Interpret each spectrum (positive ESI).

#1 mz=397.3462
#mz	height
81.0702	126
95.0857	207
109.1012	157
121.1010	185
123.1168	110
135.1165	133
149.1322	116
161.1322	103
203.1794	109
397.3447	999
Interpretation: The ion is C28H45O+. Likely class: Steroids and steroid derivatives. Retention time: 18.5 min.
Chance of each structure for C28H44O [M+H]+: ergosta-5,7,24(28)-trien-3beta-ol, C=C(CCC(C)C1CCC2C3=CC=C4CC(O)CCC4(C)C3CCC21C)C(C)C 0.08 | Vitamin D2, C=C1CCC(O)CC1=CC=C1CCCC2(C)C1CCC2C(C)C=CC(C)C(C)C 0.05 | none of these 0.87
Peak assignments: 397.3447 C28H45O+ precursor | 203.1794 C15H23+ | 161.1322 C12H17+ | 149.1322 C11H17+ | 135.1165 C10H15+ | 123.1168 C9H15+ | 121.1010 C9H13+ | 109.1012 C8H13+ | 95.0857 C7H11+ | 81.0702 C6H9+

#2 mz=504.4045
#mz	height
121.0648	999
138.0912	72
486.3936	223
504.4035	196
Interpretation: The ion is C31H54NO4+. Retention time: 18.8 min.
Peak assignments: 504.4035 C31H54NO4+ precursor | 486.3936 C31H52NO3+ (H2O lost) | 138.0912 C8H12NO+ | 121.0648 C8H9O+

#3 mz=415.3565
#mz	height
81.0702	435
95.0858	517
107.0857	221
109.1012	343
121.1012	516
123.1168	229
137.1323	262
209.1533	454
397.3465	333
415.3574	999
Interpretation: The ion is C28H47O2+. Retention time: 18.9 min.
Peak assignments: 415.3574 C28H47O2+ precursor | 397.3465 C28H45O+ (H2O lost) | 209.1533 C13H21O2+ | 137.1323 C10H17+ | 123.1168 C9H15+ | 121.1012 C9H13+ | 109.1012 C8H13+ | 107.0857 C8H11+ | 95.0858 C7H11+ | 81.0702 C6H9+

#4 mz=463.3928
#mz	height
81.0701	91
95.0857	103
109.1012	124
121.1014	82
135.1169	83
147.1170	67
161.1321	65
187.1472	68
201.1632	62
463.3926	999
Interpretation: The ion is C33H51O+. Another ion of the same compound would help confirm this. Retention time: 19.1 min.
Peak assignments: 463.3926 C33H51O+ precursor | 201.1632 C15H21+ | 187.1472 C14H19+ | 161.1321 C12H17+ | 147.1170 C11H15+ | 135.1169 C10H15+ | 121.1014 C9H13+ | 109.1012 C8H13+ | 95.0857 C7H11+ | 81.0701 C6H9+

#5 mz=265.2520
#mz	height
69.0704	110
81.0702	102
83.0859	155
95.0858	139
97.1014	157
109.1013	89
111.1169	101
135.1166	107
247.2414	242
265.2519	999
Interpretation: C18H34O2, seen as [M+H-H2O]+: FA 18:1. Double-bond position and branching are not determined. Class: fatty acid. Retention time: 19.1 min.
Peak assignments: 265.2519 C18H33O+ precursor | 247.2414 C18H31+ (H2O lost) | 135.1166 C10H15+ | 111.1169 C8H15+ | 109.1013 C8H13+ | 97.1014 C7H13+ | 95.0858 C7H11+ | 83.0859 C6H11+ | 81.0702 C6H9+ | 69.0704 C5H9+

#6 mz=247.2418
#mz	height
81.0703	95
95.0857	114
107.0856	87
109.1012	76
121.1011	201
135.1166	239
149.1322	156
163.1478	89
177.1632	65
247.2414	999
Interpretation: The ion is C18H31+. Possibly an in-source product of scan 5. Retention time: 19.1 min.
Peak assignments: 247.2414 C18H31+ precursor | 177.1632 C13H21+ (C5H10 lost) | 163.1478 C12H19+ (C6H12 lost) | 149.1322 C11H17+ (C7H14 lost) | 135.1166 C10H15+ | 121.1011 C9H13+ | 109.1012 C8H13+ | 107.0856 C8H11+ | 95.0857 C7H11+ | 81.0703 C6H9+

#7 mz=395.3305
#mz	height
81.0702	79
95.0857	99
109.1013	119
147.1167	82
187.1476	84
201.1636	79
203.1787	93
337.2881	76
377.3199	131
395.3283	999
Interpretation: The ion is C28H43O+. Retention time: 19.2 min.
Peak assignments: 395.3283 C28H43O+ precursor | 377.3199 C28H41+ (H2O lost) | 337.2881 C25H37+ (C3H6O lost) | 203.1787 C15H23+ | 201.1636 C15H21+ | 187.1476 C14H19+ | 147.1167 C11H15+ | 109.1013 C8H13+ | 95.0857 C7H11+ | 81.0702 C6H9+

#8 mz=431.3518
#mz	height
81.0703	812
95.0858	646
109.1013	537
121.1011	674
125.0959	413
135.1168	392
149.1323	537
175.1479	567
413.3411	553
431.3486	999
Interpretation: Level 3: related to the [M+H-H2O]+ ion of 24(S)-hydroxycholesterol, CC(C)C(O)CCC(C)C1CCC2C3CC=C4CC(O)CCC4(C)C3CCC12C, with +CH2O2 (+46.0055 Da). (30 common, 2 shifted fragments) Ion formula C28H47O3+. Treat the relationship as a lead only. Retention time: 19.3 min.
Peak assignments: 431.3486 C28H47O3+ precursor | 413.3411 C28H45O2+ (H2O lost) | 175.1479 C13H19+ | 149.1323 C11H17+ | 135.1168 C10H15+ | 121.1011 C9H13+ | 109.1013 C8H13+ | 95.0858 C7H11+ | 81.0703 C6H9+

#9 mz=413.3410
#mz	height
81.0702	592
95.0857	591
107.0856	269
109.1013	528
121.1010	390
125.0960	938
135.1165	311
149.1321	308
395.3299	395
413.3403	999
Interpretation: Level 3: related to the [M+H-H2O]+ ion of 24(S)-hydroxycholesterol, CC(C)C(O)CCC(C)C1CCC2C3CC=C4CC(O)CCC4(C)C3CCC12C, with +CO (+27.9949 Da). 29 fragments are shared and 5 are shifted. That gives C28H45O2+. The scaffold is a hypothesis. May be an in-source fragment of scan 8. Retention time: 19.3 min.
Peak assignments: 413.3403 C28H45O2+ precursor | 395.3299 C28H43O+ (H2O lost) | 149.1321 C11H17+ | 135.1165 C10H15+ | 125.0960 C8H13O+ | 121.1010 C9H13+ | 109.1013 C8H13+ | 107.0856 C8H11+ | 95.0857 C7H11+ | 81.0702 C6H9+

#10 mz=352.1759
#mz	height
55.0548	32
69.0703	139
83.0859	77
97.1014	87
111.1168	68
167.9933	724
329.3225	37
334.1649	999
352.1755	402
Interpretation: C19H30NOS2+; most likely C19H29NOS2 as [M+H]+. No structure assigned. Likely class: Benzothiazoles. Retention time: 19.3 min.
Chance of each structure for C19H29NOS2 [M+H]+: 1-(1,3-benzothiazol-2-ylsulfanyl)dodecan-2-ol, CCCCCCCCCCC(O)CSc1nc2ccccc2s1 0.47 | CCCCCCCCCC(C)(O)CSc1nc2ccccc2s1 (in silico) 0.03 | none of these 0.50
Peak assignments: 352.1755 C19H30NOS2+ precursor | 334.1649 C19H28NS2+ (H2O lost) | 167.9933 C7H6NS2+ | 111.1168 C8H15+ | 97.1014 C7H13+ | 83.0859 C6H11+ | 69.0703 C5H9+

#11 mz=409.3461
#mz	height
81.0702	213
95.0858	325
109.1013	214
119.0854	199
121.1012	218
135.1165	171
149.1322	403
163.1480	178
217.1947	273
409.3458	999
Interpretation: The ion is C29H45O+. Retention time: 19.5 min.
Peak assignments: 409.3458 C29H45O+ precursor | 217.1947 C16H25+ | 163.1480 C12H19+ | 149.1322 C11H17+ | 135.1165 C10H15+ | 121.1012 C9H13+ | 119.0854 C9H11+ | 109.1013 C8H13+ | 95.0858 C7H11+ | 81.0702 C6H9+

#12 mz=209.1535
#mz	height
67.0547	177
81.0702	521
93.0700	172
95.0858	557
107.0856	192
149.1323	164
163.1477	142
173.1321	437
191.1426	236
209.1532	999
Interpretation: The ion is C13H21O2+. Retention time: 19.5 min.
Peak assignments: 209.1532 C13H21O2+ precursor | 191.1426 C13H19O+ (H2O lost) | 173.1321 C13H17+ (2 H2O lost) | 163.1477 C12H19+ (CH2O2 lost) | 149.1323 C11H17+ (C2H4O2 lost) | 107.0856 C8H11+ | 95.0858 C7H11+ | 93.0700 C7H9+ | 81.0702 C6H9+ | 67.0547 C5H7+

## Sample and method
Organism: Solanum swartzianum
MS platform: Q Exactive Plus
Preparation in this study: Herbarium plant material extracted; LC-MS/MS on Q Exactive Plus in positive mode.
Material: herbarium plant specimen
Method: positive mode, Q Exactive Plus
Title: RFA Herbarium Solanum samples 2018
Accession: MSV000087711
